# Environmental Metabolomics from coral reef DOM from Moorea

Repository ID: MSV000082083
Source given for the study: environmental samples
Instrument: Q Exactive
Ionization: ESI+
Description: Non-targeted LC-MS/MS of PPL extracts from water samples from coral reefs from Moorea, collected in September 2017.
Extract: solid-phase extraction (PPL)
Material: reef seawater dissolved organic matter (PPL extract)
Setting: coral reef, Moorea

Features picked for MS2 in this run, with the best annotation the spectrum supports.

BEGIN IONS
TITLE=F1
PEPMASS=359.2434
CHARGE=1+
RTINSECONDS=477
81.0701 46 C6H9+
95.0493 56 C6H7O+
109.0649 79 C7H9O+
121.0649 36 C8H9O+
121.1013 26 C9H13+
123.0805 85 C8H11O+
159.1171 34 C12H15+
165.0912 52 C10H13O2+
177.1277 39 C12H17O+
251.1644 42
273.1848 41 C18H25O2+ (CH10O4 lost)
291.1953 100 C18H27O3+ (CH8O3 lost)
305.2110 74 C19H29O3+ (3 H2O lost)
323.2222 43 C19H31O4+ (2 H2O lost)
END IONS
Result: Likely formula C19H34O6 ([M+H]+, ion C19H35O6+). Likely class: Fatty Acyls. Confidence 0.96.

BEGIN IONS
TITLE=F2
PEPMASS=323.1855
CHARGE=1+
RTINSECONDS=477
109.0650 76 C7H9O+
133.1013 70 C10H13+
145.1012 96 C11H13+
157.1015 76 C12H13+
159.1172 100 C12H15+
185.1326 90 C14H17+
199.1485 73 C15H19+
227.1432 87 C16H19O+ (C2H8O4 lost)
231.1021 85
245.1537 98 C16H21O2+ (C2H6O3 lost)
273.1488 93 C17H21O3+ (CH6O2 lost)
287.1644 88 C18H23O3+ (2 H2O lost)
305.1748 99 C18H25O4+ (H2O lost)
323.1849 96 C18H27O5+ (precursor)
END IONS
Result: Likely formula C18H26O5 ([M+H]+, ion C18H27O5+). Confidence 0.88.

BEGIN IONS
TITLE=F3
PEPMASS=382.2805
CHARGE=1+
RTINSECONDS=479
81.0701 8 C6H9+
83.0857 17 C6H11+
89.0598 15 C4H9O2+
99.0442 12 C5H7O2+
111.0806 12 C7H11O+
117.0547 100 C5H9O3+
121.1013 10 C9H13+
139.1118 33 C9H15O+
143.1069 54 C8H15O2+
155.1069 36 C9H15O2+
161.0812 10 C7H13O4+
183.1381 21 C11H19O2+
333.2275 26 C17H33O6+ (CH7NO lost)
347.1861 10
END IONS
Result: Likely formula C18H36O7 ([M+NH4]+, ion C18H40NO7+). Confidence 0.93.

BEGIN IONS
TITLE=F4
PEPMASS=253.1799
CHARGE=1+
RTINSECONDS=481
85.1014 10 C6H13+
95.0856 8 C7H11+
99.0805 11 C6H11O+
113.0962 12 C7H13O+
119.0856 9 C9H11+
123.0806 12 C8H11O+
125.0599 11 C7H9O2+
137.0962 7 C9H13O+
151.0755 16 C9H11O2+
177.1276 22 C12H17O+ (C3H8O2 lost)
179.1432 18 C12H19O+ (C3H6O2 lost)
193.1590 24 C13H21O+ (C2H4O2 lost)
221.1540 100 C14H21O2+ (CH4O lost)
253.1797 7 C15H25O3+ (precursor)
END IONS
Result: The ion is C15H25O3+. Likely class: Fatty Acyls. Confidence 1.00.

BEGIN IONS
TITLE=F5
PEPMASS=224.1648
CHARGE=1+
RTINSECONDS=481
107.0856 1
124.0758 1
136.0756 2
148.0757 1
150.0914 2
152.1071 4 C9H14NO+ (C4H8O lost)
162.0916 1
163.0995 2
164.1070 20 C10H14NO+ (C3H8O lost)
178.1226 4 C11H16NO+ (C2H6O lost)
178.1586 1
180.1384 1
206.1543 64 C13H20NO+ (H2O lost)
224.1650 100 C13H22NO2+ (precursor)
END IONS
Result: Likely formula C13H21NO2 ([M+H]+, ion C13H22NO2+). Confidence 0.86.

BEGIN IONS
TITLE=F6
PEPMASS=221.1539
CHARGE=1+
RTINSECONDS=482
105.0701 31 C8H9+
113.0599 36 C6H9O2+
119.0857 41 C9H11+
133.1012 32 C10H13+ (C4H8O2 lost)
147.0807 26 C10H11O+ (C4H10O lost)
147.1169 24 C11H15+ (C3H6O2 lost)
161.0601 29
161.0964 32 C11H13O+ (C3H8O lost)
161.1328 33 C12H17+ (C2H4O2 lost)
165.0913 31 C10H13O2+ (C4H8 lost)
175.1485 25 C13H19+ (CH2O2 lost)
177.1276 25 C12H17O+ (C2H4O lost)
193.1590 100 C13H21O+ (CO lost)
221.1540 99 C14H21O2+ (precursor)
END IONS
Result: The ion is C14H21O2+. Confidence 1.00.

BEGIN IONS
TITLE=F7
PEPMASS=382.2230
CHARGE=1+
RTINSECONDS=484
89.0599 18 C4H9O2+
133.0861 10 C6H13O3+
139.1120 17 C9H15O+
147.1169 9 C11H15+
171.1382 9 C10H19O2+
183.1381 11 C11H19O2+
195.1227 19 C8H19O5+
273.1851 18 C18H25O2+
291.1954 18 C18H27O3+ (C2H5NO3 lost)
301.1793 24 C19H25O3+ (CH7NO3 lost)
319.1898 18 C19H27O4+ (CH5NO2 lost)
329.1745 10 C20H25O4+ (2 H2O + NH3 lost)
347.1859 100 C20H27O5+ (H2O + NH3 lost)
365.1972 54 C20H29O6+ (NH3 lost)
END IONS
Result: Likely formula C20H28O6 ([M+NH4]+, ion C20H32NO6+). Confidence 0.96.

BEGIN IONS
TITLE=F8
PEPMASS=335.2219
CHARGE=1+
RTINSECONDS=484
95.0857 36 C7H11+
107.0858 34 C8H11+
119.0856 34 C9H11+
145.1013 33 C11H13+
159.1171 37 C12H15+
171.1170 34 C13H15+
173.1329 38 C13H17+
205.1229 33 C13H17O2+
243.1384 52
299.2005 47 C20H27O2+ (2 H2O lost)
305.2118 41 C19H29O3+ (CH2O lost)
317.1750 50
317.2117 98 C20H29O3+ (H2O lost)
335.2225 100 C20H31O4+ (precursor)
END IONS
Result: The ion is C20H31O4+. Confidence 1.00.
